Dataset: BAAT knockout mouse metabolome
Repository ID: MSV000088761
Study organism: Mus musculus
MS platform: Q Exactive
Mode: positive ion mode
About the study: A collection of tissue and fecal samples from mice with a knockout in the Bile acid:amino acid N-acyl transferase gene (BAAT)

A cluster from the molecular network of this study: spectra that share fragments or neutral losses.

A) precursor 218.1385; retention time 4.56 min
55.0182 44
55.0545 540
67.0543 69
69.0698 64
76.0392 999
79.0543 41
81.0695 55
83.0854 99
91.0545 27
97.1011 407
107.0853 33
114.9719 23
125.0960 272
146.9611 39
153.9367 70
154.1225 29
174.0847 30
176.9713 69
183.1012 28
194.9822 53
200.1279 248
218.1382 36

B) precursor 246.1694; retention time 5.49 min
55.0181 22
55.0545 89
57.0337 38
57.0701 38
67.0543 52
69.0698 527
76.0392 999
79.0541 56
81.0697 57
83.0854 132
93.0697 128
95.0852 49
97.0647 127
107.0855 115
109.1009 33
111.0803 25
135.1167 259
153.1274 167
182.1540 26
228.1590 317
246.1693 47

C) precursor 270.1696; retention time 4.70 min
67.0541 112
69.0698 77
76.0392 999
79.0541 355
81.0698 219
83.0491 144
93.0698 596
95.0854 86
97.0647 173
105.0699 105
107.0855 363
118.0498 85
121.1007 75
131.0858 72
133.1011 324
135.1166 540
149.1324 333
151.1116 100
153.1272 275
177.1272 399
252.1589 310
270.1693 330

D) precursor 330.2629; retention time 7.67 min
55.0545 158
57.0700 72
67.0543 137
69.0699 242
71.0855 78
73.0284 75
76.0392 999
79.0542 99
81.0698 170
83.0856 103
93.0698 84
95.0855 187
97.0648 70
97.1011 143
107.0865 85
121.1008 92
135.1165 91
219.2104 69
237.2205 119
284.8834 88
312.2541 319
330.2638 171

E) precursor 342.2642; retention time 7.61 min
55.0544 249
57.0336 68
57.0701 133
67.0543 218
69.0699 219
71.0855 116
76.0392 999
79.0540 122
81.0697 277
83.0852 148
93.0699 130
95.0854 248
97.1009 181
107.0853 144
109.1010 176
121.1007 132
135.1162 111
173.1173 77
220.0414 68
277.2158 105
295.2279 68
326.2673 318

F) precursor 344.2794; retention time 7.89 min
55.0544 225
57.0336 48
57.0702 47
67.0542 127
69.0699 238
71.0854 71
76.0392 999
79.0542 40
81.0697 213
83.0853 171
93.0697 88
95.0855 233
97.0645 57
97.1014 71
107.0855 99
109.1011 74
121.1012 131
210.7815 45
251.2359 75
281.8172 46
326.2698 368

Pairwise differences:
F = D +CH2 (14.0164)
D = B +C6H12 (84.0935)
D = A +C8H16 (112.1244)
E = D +C (12.0013)
C = B +C2 (24.0001)

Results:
D: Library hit: 3-hydroxyhexadecanoyl glycine; C18H35NO4; [M+H]+; C(=O)(CC(O)CCCCCCCCCCCCC)NCC(=O)O. Branching and double-bond position are not determined by this spectrum.
F: Ion formula C19H38NO4+; adduct and structure open. Likely class: Carboxylic acids and derivatives.
B: Level 2: 3-hydroxydecanoyl glycine | C12H23NO4 | [M+H]+ | CCCCCCCC(O)CC(=O)NCC(=O)O
A: Ion formula C10H20NO4+; adduct and structure open. Likely class: Carboxylic acids and derivatives.
E: Ion formula C19H36NO4+; adduct and structure open.
C: Likely formula C14H23NO4 ([M+H]+, ion C14H24NO4+). Likely class: Carboxylic acids and derivatives.
